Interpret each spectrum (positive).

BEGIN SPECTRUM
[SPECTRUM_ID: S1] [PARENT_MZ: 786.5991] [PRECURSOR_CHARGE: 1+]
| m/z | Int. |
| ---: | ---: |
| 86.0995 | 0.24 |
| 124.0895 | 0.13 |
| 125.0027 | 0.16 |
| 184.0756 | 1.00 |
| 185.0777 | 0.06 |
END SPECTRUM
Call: Level 3: PC 36:2 | C44H84NO8P | [M+H]+. Only the total of carbons and double bonds is known. RT = 447 s

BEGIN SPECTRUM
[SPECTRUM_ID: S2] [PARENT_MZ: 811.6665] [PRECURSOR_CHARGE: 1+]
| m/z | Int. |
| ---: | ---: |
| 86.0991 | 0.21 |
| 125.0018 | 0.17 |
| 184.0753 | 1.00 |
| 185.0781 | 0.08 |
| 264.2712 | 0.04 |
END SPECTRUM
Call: Fragments: 264.2712 C18H34N+, 184.0753 C12H10NO+. Lipid: SM 42:3;O2 (C47H91N2O6P, [M+H]+). Only the total of carbons and double bonds is known. RT = 442 s

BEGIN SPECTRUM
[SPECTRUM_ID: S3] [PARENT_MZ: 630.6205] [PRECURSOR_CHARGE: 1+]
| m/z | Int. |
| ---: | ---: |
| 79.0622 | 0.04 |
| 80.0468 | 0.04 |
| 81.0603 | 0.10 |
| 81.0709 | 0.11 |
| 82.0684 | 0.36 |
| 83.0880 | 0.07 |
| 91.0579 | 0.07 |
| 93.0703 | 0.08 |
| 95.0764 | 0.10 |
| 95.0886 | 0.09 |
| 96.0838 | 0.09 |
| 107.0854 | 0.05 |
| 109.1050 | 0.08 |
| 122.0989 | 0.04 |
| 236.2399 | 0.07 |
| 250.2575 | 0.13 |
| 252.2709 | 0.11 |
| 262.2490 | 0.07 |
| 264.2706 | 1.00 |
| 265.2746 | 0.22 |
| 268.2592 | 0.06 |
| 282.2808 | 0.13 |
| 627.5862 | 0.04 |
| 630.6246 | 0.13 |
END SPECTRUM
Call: Fragment formulas: 282.2808 C18H36NO+, 264.2706 C18H34N+. Fragments are those of a ceramide. Mass fits Cer 18:1;O2/24:1, C42H81NO3, as [M+H-H2O]+. Double-bond positions are not determined. RT = 449 s

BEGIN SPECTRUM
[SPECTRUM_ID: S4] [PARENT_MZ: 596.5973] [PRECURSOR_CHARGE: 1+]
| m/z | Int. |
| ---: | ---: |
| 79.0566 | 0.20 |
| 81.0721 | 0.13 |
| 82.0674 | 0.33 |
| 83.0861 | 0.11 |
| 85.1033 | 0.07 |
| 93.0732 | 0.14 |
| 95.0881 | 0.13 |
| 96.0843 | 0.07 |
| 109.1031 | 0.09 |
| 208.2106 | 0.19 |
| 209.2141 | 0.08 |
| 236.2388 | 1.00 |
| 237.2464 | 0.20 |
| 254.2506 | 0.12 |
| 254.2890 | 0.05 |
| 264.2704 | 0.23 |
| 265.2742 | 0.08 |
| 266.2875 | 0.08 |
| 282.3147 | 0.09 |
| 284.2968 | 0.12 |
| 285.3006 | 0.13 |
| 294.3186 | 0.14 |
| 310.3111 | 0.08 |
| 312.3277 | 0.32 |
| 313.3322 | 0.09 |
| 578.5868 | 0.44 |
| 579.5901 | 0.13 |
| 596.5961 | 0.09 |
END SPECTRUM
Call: Main product ions: 578.5868 C38H76NO2+, 312.3277 C20H42NO+, 264.2704 C18H34N+, 236.2388 C16H30N+. [M+H]+ of Cer 38:0;O2, C38H77NO3. RT = 427 s

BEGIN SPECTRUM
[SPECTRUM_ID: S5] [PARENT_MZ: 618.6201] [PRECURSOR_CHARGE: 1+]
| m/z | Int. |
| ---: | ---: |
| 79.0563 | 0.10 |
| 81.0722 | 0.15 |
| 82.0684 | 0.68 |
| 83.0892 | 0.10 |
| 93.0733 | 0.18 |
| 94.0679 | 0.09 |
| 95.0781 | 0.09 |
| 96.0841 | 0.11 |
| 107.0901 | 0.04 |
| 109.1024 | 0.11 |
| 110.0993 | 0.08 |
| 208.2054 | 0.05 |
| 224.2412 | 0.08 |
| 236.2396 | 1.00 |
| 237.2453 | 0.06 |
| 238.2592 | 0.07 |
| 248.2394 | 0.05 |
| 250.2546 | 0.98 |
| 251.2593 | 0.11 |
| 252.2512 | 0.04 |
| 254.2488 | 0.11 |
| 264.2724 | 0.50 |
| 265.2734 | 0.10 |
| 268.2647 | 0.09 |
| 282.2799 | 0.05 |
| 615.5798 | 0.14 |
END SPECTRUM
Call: Assigned ions: 254.2488 C16H32NO+, 250.2546 C17H32N+, 236.2396 C16H30N+, 109.1024 C8H13+. [M+H-H2O]+ of Cer 41:1;O2, C41H81NO3. RT = 462 s

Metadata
Mass spectrometer: maXis
Sample: run type: pooled QC
Dataset: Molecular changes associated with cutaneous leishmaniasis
